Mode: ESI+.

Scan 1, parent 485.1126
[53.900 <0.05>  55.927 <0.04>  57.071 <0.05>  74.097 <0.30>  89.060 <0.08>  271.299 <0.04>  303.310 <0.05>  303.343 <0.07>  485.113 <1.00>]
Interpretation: Unknown. RT 10.6 min.

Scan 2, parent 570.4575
[57.071 <0.02>  71.086 <0.02>  73.065 <0.01>  74.097 <0.03>  85.102 <0.01>  87.045 <0.04>[C4H7O2+]  89.060 <1.00>[C4H9O2+]  107.071 <0.02>  130.086 <0.03>  131.071 <0.01>  133.086 <0.51>[C6H13O3+]  177.112 <0.12>[C8H17O4+]  221.138 <0.01>  283.175 <0.01>  327.201 <0.01>  371.227 <0.04>]
Interpretation: C29H64NO9+; most likely C29H60O9 as [M+NH4]+. No structure assigned. Class: Organooxygen compounds. RT 10.6 min.
Chance of each structure for C29H60O9 [M+NH4]+: CCCCCCCCCCCC(C)OCCOCCOCCOCCOCCOCCOCCOCCO, p=0.26 | CCCCCCCCCCCCCOCCOCCOCCOCCOCCOCCOCCOCCO, p=0.14 | CCCCCCCCCCC(CC)OCCOCCOCCOCCOCCOCCOCCOCCO (in silico), p=0.04 | CCCCCCC(CCCCCC)OCCOCCOCCOCCOCCOCCOCCOCCO (in silico), p=0.03 | something else, p=0.53

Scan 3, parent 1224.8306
[136.087 <0.04>[C7H10N3+]  136.100 <0.01>  292.199 <0.01>  306.187 <0.01>  323.205 <0.01>  377.253 <0.04>  448.291 <0.01>  450.305 <0.01>  490.338 <0.03>  504.353 <0.01>  518.371 <0.03>  561.373 <0.03>  575.389 <0.06>  589.405 <0.02>  620.411 <0.01>  646.426 <0.05>  670.428 <0.01>  688.473 <0.01>  692.432 <0.01>  702.422 <0.01>  705.463 <0.03>  731.477 <0.02>  747.510 <0.01>  773.527 <0.02>  787.542 <0.03>  815.571 <0.02>  832.563 <0.04>  858.571 <0.03>  886.610 <0.02>  1013.707 <0.01>  1084.747 <0.15>[C54H99N11NaO10+ (C8H12O2 lost)]  1112.742 <0.28>[C55H99N11NaO11+ (C7H12O lost)]  1178.826 <0.02>[C61H109N11NaO10+ (CH2O2 lost)]  1196.835 <0.05>[C61H111N11NaO11+ (CO lost)]  1206.820 <0.08>[C62H109N11NaO11+ (H2O lost)]  1224.830 <1.00>[precursor]]
Interpretation: C62H111N11NaO12+; most likely C62H111N11O12 as [M+Na]+. No structure assigned. RT 10.6 min.

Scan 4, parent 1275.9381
[100.040 <0.31>[C4H6NO2+]  100.112 <0.99>[C6H14N+]  114.092 <0.33>[C6H12NO+]  128.107 <0.43>[C7H14NO+]  138.128 <0.13>[C9H16N+]  142.086 <0.38>[C7H12NO2+]  156.102 <0.58>[C8H14NO2+]  156.138 <0.73>[C9H18NO+]  166.123 <0.41>[C10H16NO+]  168.102 <0.08>[C9H14NO2+]  171.149 <0.46>[C9H19N2O+]  182.118 <0.16>[C10H16NO2+]  184.133 <0.17>[C10H18NO2+]  194.118 <0.28>[C11H16NO2+]  199.144 <1.00>[C10H19N2O2+]  210.149 <0.41>[C12H20NO2+]  212.128 <0.25>[C11H18NO3+]  223.181 <0.11>[C13H23N2O+]  224.164 <1.00>[C13H22NO2+]  241.191 <0.24>[C13H25N2O2+]  251.175 <0.14>[C14H23N2O2+]  269.186 <0.17>[C14H25N2O3+]  270.181 <0.21>[C13H24N3O3+]  298.212 <0.47>[C15H28N3O3+]  322.213 <0.17>[C17H28N3O3+]  323.233 <0.34>[C18H31N2O3+]  354.275 <0.11>[C19H36N3O3+]  397.281 <0.22>  425.312 <0.44>  449.312 <0.08>  524.380 <0.09>  675.481 <0.17>  694.486 <0.08>  1071.755 <0.08>  1184.838 <0.11>[C64H112N8O12+•]  1202.848 <0.10>[C62H112N11O12+ (C4H11N lost)]]
Interpretation: The ion is C66H123N12O12+. RT 10.7 min.

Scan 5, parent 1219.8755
[86.097 <0.14>[C5H12N+]  100.040 <0.31>[C4H6NO2+]  100.112 <1.00>[C6H14N+]  114.092 <0.31>[C6H12NO+]  128.107 <0.45>[C7H14NO+]  136.112 <0.08>[C9H14N+]  138.128 <0.12>[C9H16N+]  142.086 <0.37>[C7H12NO2+]  156.102 <0.54>[C8H14NO2+]  156.138 <0.72>[C9H18NO+]  166.123 <0.41>[C10H16NO+]  168.102 <0.08>[C9H14NO2+]  171.149 <0.43>[C9H19N2O+]  182.118 <0.16>[C10H16NO2+]  184.133 <0.15>[C10H18NO2+]  194.118 <0.28>[C11H16NO2+]  199.144 <0.99>[C10H19N2O2+]  210.149 <0.40>[C12H20NO2+]  212.128 <0.23>[C11H18NO3+]  223.181 <0.12>[C13H23N2O+]  224.164 <0.98>[C13H22NO2+]  241.191 <0.25>[C13H25N2O2+]  251.175 <0.14>[C14H23N2O2+]  269.186 <0.17>[C14H25N2O3+]  270.181 <0.19>[C13H24N3O3+]  298.212 <0.46>[C15H28N3O3+]  322.212 <0.17>[C17H28N3O3+]  323.233 <0.33>[C18H31N2O3+]  326.244 <0.08>[C17H32N3O3+]  354.275 <0.11>[C19H36N3O3+]  397.280 <0.20>  425.312 <0.44>  449.312 <0.09>  524.380 <0.09>  675.481 <0.16>  1184.839 <0.08>[C62H110N11O11+ (H2O + NH3 lost)]]
Interpretation: C62H115N12O12+; most likely C62H111N11O12 as [M+NH4]+. No structure assigned. Class: Peptidomimetics. RT 10.7 min.

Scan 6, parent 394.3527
[57.071 <0.04>[C4H9+]  71.086 <0.05>[C5H11+]  74.097 <0.01>  85.102 <0.02>  87.045 <0.01>  89.060 <1.00>  107.071 <0.10>[C4H11O3+]  130.087 <0.03>  133.086 <0.42>  151.096 <0.07>[C6H15O4+]  177.112 <0.06>  195.123 <0.52>[C8H19O5+ (C13H29N lost)]  218.793 <0.01>]
Interpretation: C21H48NO5+; most likely C21H44O5 as [M+NH4]+. No structure assigned. RT 10.7 min.
Chance of each structure for C21H44O5 [M+NH4]+: 2-[2-[2-(2-tridecoxyethoxy)ethoxy]ethoxy]ethanol, CCCCCCCCCCCCCOCCOCCOCCOCCO, p=0.13 | 2-[2-[2-(2-tridecan-7-yloxyethoxy)ethoxy]ethoxy]ethanol, CCCCCCC(CCCCCC)OCCOCCOCCOCCO, p=0.06 | CCCCCCCCCCCC(C)OCCOCCOCCOCCO (in silico), p=0.04 | something else, p=0.77

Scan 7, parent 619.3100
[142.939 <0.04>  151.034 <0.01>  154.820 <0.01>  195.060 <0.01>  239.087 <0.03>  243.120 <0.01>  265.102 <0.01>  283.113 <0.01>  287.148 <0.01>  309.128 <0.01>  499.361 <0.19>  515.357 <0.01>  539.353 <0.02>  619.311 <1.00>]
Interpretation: No annotation. RT 10.7 min.

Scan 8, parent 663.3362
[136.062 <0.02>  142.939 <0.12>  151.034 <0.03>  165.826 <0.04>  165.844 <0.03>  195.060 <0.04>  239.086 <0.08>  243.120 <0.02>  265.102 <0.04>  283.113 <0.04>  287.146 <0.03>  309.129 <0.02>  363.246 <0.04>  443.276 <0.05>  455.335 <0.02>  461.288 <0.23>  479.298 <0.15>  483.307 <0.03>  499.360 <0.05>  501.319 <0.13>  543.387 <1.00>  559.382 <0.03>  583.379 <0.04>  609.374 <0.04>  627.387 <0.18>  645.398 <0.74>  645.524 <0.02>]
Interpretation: Unknown. RT 10.7 min.

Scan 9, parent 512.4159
[57.071 <0.26>[C4H9+]  69.070 <0.02>  71.086 <0.24>[C5H11+]  73.065 <0.07>[C4H9O+]  74.097 <0.03>  83.086 <0.02>  85.102 <0.18>[C6H13+]  87.045 <0.04>  89.060 <1.00>[C4H9O2+]  97.102 <0.03>  99.117 <0.03>  107.071 <0.03>  111.117 <0.01>  113.133 <0.02>  117.091 <0.03>  130.086 <0.06>  131.071 <0.01>  133.086 <0.41>[C6H13O3+]  169.195 <0.01>  177.112 <0.09>[C8H17O4+]  239.151 <0.01>  283.177 <0.01>  327.200 <0.02>]
Interpretation: The ion is C26H58NO8+. Class: Organooxygen compounds. RT 10.7 min.

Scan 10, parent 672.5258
[57.071 <0.02>  71.086 <0.01>  73.029 <0.01>  73.066 <0.02>  74.097 <0.01>  87.045 <0.07>[C4H7O2+]  89.060 <1.00>[C4H9O2+]  107.071 <0.03>  130.086 <0.06>  131.070 <0.02>  133.086 <0.51>[C6H13O3+]  177.112 <0.12>[C8H17O4+]  221.138 <0.01>  459.281 <0.01>  517.371 <0.05>  518.376 <0.02>  519.377 <0.05>]
Interpretation: C34H74NO11+; most likely C34H70O11 as [M+NH4]+. No structure assigned. RT 10.8 min.
Chance of each structure for C34H70O11 [M+NH4]+: CCCCCCCCCCCCCCOCCOCCOCCOCCOCCOCCOCCOCCOCCOCCO, p=0.28 | CCCCCCCCCCCCC(C)OCCOCCOCCOCCOCCOCCOCCOCCOCCOCCO (in silico), p=0.05 | something else, p=0.67

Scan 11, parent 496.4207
[57.071 <0.02>  71.086 <0.02>  74.097 <0.05>  85.102 <0.01>  87.045 <0.02>  89.060 <1.00>  107.071 <0.03>  130.086 <0.05>  133.086 <0.49>  151.097 <0.01>  177.112 <0.12>  195.123 <0.02>  239.149 <0.02>  283.175 <0.14>[C12H27O7+]]
Interpretation: C26H58NO7+; most likely C26H54O7 as [M+NH4]+. No structure assigned. Class: Organooxygen compounds. RT 10.8 min.
Chance of each structure for C26H54O7 [M+NH4]+: 3,6,9,12,15,18-Hexaoxadotriacontan-1-ol, CCCCCCCCCCCCCCOCCOCCOCCOCCOCCOCCO, p=0.30 | CCCCCCCCCCCCC(C)OCCOCCOCCOCCOCCOCCO (in silico), p=0.07 | something else, p=0.63

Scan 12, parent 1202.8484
[86.097 <0.14>[C5H12N+]  100.040 <0.31>[C4H6NO2+]  100.112 <1.00>[C6H14N+]  114.092 <0.30>[C6H12NO+]  125.096 <0.07>[C8H13O+]  128.107 <0.45>[C7H14NO+]  136.112 <0.08>[C9H14N+]  138.128 <0.13>[C9H16N+]  142.086 <0.33>[C7H12NO2+]  156.102 <0.51>[C8H14NO2+]  156.138 <0.73>[C9H18NO+]  157.097 <0.07>[C7H13N2O2+]  166.123 <0.39>[C10H16NO+]  168.102 <0.08>[C9H14NO2+]  171.149 <0.44>[C9H19N2O+]  182.118 <0.15>[C10H16NO2+]  184.133 <0.15>[C10H18NO2+]  194.118 <0.26>[C11H16NO2+]  199.144 <0.92>[C10H19N2O2+]  210.149 <0.37>[C12H20NO2+]  212.128 <0.21>[C11H18NO3+]  223.181 <0.10>[C13H23N2O+]  224.164 <0.92>[C13H22NO2+]  241.191 <0.22>[C13H25N2O2+]  251.175 <0.13>[C14H23N2O2+]  269.186 <0.15>[C14H25N2O3+]  270.181 <0.17>[C13H24N3O3+]  298.212 <0.44>[C15H28N3O3+]  322.213 <0.15>[C17H28N3O3+]  323.233 <0.31>[C18H31N2O3+]  326.244 <0.07>[C17H32N3O3+]  354.275 <0.10>[C19H36N3O3+]  397.281 <0.18>  425.312 <0.41>  524.380 <0.07>  675.485 <0.11>]
Interpretation: C62H112N11O12+; most likely C62H111N11O12 as [M+H]+. No structure assigned. Class: Peptidomimetics. RT 10.9 min.

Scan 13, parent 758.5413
[57.071 <0.08>[C4H9+]  74.097 <0.63>  83.086 <0.06>[C6H11+]  93.070 <0.06>[C7H9+]  95.086 <0.05>[C7H11+]  107.086 <0.30>[C8H11+]  109.102 <0.10>[C8H13+]  111.081 <0.07>[C7H11O+]  121.065 <0.07>[C8H9O+]  121.101 <0.08>[C9H13+]  123.081 <0.12>[C8H11O+]  125.060 <0.05>[C7H9O2+]  125.096 <1.00>[C8H13O+]  133.101 <0.07>[C10H13+]  137.096 <0.11>[C9H13O+]  139.112 <0.11>[C9H15O+]  149.096 <0.42>[C10H13O+]  167.107 <0.13>[C10H15O2+]  177.127 <0.07>[C12H17O+]  179.143 <0.08>[C12H19O+]  189.128 <0.07>[C13H17O+]  217.123 <0.07>[C14H17O2+]  235.132 <0.06>  261.185 <0.20>[C17H25O2+]  267.159 <0.09>[C15H23O4+]  279.195 <0.31>[C17H27O3+]  301.216 <0.08>[C20H29O2+]  319.227 <0.14>[C20H31O3+]  403.284 <0.08>  421.293 <0.10>  425.308 <0.07>  443.317 <0.13>  461.327 <0.20>  599.393 <0.06>  605.423 <0.30>  617.403 <0.09>]
Interpretation: The ion is C41H76NO11+. RT 10.9 min.

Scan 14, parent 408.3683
[57.071 <0.08>[C4H9+]  71.082 <0.02>  71.086 <0.08>[C5H11+]  73.029 <0.05>[C3H5O2+]  74.097 <0.24>  85.102 <0.06>[C6H13+]  89.060 <1.00>  107.071 <0.10>[C4H11O3+]  130.086 <0.06>  133.086 <0.44>  149.096 <0.02>  151.097 <0.08>[C6H15O4+]  165.115 <0.02>  177.112 <0.07>  189.160 <0.01>  195.123 <0.46>[C8H19O5+]  236.164 <0.01>  241.915 <0.01>]
Interpretation: The ion is C22H50NO5+. RT 10.9 min.

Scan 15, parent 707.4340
[75.043 <0.03>  75.048 <0.01>  197.079 <0.02>  237.110 <0.01>  255.120 <0.01>  303.193 <0.01>  343.224 <0.03>  361.236 <0.03>  383.256 <0.03>  387.250 <0.01>  443.277 <0.15>[C25H40NaO5+]  461.287 <0.18>[C25H42NaO6+]  475.303 <0.07>[C26H44NaO6+]  481.329 <0.02>  483.308 <0.10>[C28H44NaO5+]  489.280 <0.01>  493.313 <0.06>[C26H46NaO7+]  515.334 <0.03>  523.340 <0.01>  557.344 <0.01>  563.372 <0.03>  575.355 <0.04>[C31H52NaO8+ (C6H12O3 lost)]  581.381 <0.05>  595.397 <0.01>  599.393 <0.02>  613.406 <0.01>  631.416 <0.01>  639.387 <0.01>  657.397 <0.11>  675.408 <0.85>[C36H60NaO10+ (CH4O lost)]  689.424 <0.03>  707.435 <1.00>[precursor]]
Interpretation: C37H64NaO11+; most likely C37H64O11 as [M+Na]+. No structure assigned. Class: Fatty Acyls. RT 11.0 min.
Chance of each structure for C37H64O11 [M+Na]+: CCC1(C2OC(C3OC(CO)(OC)C(C)CC3C)CC2C)CCC(C2(C)CCC3(CC(O)C(C)C(C(C)C(OC)C(C)C(=O)O)O3)O2)O1, p=0.30 | CCC1(C2OC(C3OC(O)(CO)C(C)CC3C)CC2C)CCC(C2(C)CCC3(CC(O)C(C)C(C(C)C(OC)C(C)C(=O)OC)O3)O2)O1, p=0.10 | CCC1(C2CCC(CC)(C3OC(C4OC(O)(CO)C(C)CC4C)CC3C)O2)CCC2(CC(O)C(C)C(C(C)C(OC)C(C)C(=O)O)O2)O1, p=0.05 | CCC1(C2OC(C3OC(O)(CO)C(C)CC3C)CC2C)CCC(C2(C)CCC3(CC(OC)C(C)C(C(C)C(OC)C(C)C(=O)O)O3)O2)O1, p=0.05 | something else, p=0.50

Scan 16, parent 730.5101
[57.071 <0.05>[C4H9+]  74.097 <0.37>  83.086 <0.05>[C6H11+]  95.086 <0.05>[C7H11+]  107.086 <0.27>[C8H11+]  109.065 <0.06>[C7H9O+]  109.102 <0.08>[C8H13+]  111.081 <0.07>[C7H11O+]  121.101 <0.05>[C9H13+]  123.081 <0.10>[C8H11O+]  125.060 <0.05>[C7H9O2+]  125.096 <1.00>[C8H13O+]  127.112 <0.05>[C8H15O+]  143.107 <0.05>[C8H15O2+]  149.096 <0.44>[C10H13O+]  155.107 <0.05>[C9H15O2+]  163.112 <0.05>[C11H15O+]  165.128 <0.06>[C11H17O+]  167.107 <0.13>[C10H15O2+]  189.128 <0.06>[C13H17O+]  195.138 <0.05>[C12H19O2+]  217.123 <0.05>[C14H17O2+]  235.133 <0.04>[C14H19O3+]  247.169 <0.21>[C16H23O2+]  265.180 <0.35>[C16H25O3+]  267.159 <0.07>[C15H23O4+]  287.201 <0.06>[C19H27O2+]  305.211 <0.15>[C19H29O3+]  371.258 <0.06>[C24H35O3+]  389.269 <0.14>[C24H37O4+]  407.279 <0.21>[C24H39O5+]  411.292 <0.08>  429.301 <0.15>  447.311 <0.34>  585.377 <0.06>  603.389 <0.11>]
Interpretation: The ion is C39H72NO11+. RT 11.0 min.

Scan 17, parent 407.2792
[55.019 <0.06>[C3H3O+]  55.055 <0.04>[C4H7+]  57.034 <0.06>[C3H5O+]  69.034 <0.11>[C4H5O+]  69.071 <0.06>[C5H9+]  81.070 <0.12>[C6H9+]  83.050 <0.04>[C5H7O+]  83.086 <0.09>[C6H11+]  93.070 <0.21>[C7H9+]  95.086 <0.19>[C7H11+]  97.065 <0.05>[C6H9O+]  99.081 <0.11>[C6H11O+]  105.070 <0.04>[C8H9+]  107.086 <0.59>[C8H11+]  109.065 <0.07>[C7H9O+]  109.101 <0.12>[C8H13+]  111.081 <0.09>[C7H11O+]  119.086 <0.07>[C9H11+]  121.101 <0.24>[C9H13+]  123.081 <0.22>[C8H11O+]  125.096 <1.00>[C8H13O+]  135.081 <0.07>[C9H11O+]  137.096 <0.12>[C9H13O+]  139.112 <0.07>[C9H15O+]  141.091 <0.06>[C8H13O2+]  143.107 <0.05>[C8H15O2+]  147.117 <0.05>[C11H15+]  149.096 <0.80>[C10H13O+]  155.107 <0.08>[C9H15O2+]  159.117 <0.05>[C12H15+]  163.112 <0.06>[C11H15O+]  165.127 <0.24>[C11H17O+]  167.107 <0.54>[C10H15O2+]  193.123 <0.04>[C12H17O2+]  247.169 <0.13>[C16H23O2+ (C8H16O3 lost)]  265.180 <0.31>[C16H25O3+ (C8H14O2 lost)]]
Interpretation: The ion is C24H39O5+. RT 11.0 min.

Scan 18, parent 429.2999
[55.054 <0.06>[C4H7+]  57.034 <0.02>  69.034 <0.04>[C4H5O+]  81.070 <0.03>  83.050 <0.05>[C5H7O+]  83.086 <0.02>  93.070 <0.05>[C7H9+]  95.086 <0.04>[C7H11+]  105.071 <0.02>  107.086 <0.12>[C8H11+]  109.065 <0.02>  109.101 <0.09>[C8H13+]  111.081 <0.07>[C7H11O+]  119.086 <0.03>  121.101 <0.05>[C9H13+]  123.081 <0.07>[C8H11O+]  125.096 <0.26>[C8H13O+]  131.086 <0.03>  133.102 <0.04>  135.081 <0.03>  135.117 <0.02>  137.096 <0.02>  139.112 <0.05>[C9H15O+]  145.101 <0.02>  147.117 <0.02>  149.096 <1.00>[C10H13O+]  159.117 <0.03>  161.132 <0.02>  163.112 <0.06>[C11H15O+]  167.107 <0.04>  175.112 <0.05>[C12H15O+]  177.127 <0.05>[C12H17O+]  187.149 <0.02>  205.159 <0.04>  247.170 <0.11>[C16H23O2+ (C11H18O2 lost)]  411.288 <0.03>]
Interpretation: The ion is C27H41O4+. Co-elutes with scan 16, which gives this ion as a fragment: possibly formed in the source. RT 11.0 min.

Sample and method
Acquired on: Q Exactive HF
Preparation in this study: Commercial natural product pool at 5 ug/mL; Q Exactive HF LC-MS/MS in DDA mode with varied acquisition parameters.
Sample: method: DDA, AGC target 5E5; material: commercial natural products pool; dose: 5 ug/mL
Data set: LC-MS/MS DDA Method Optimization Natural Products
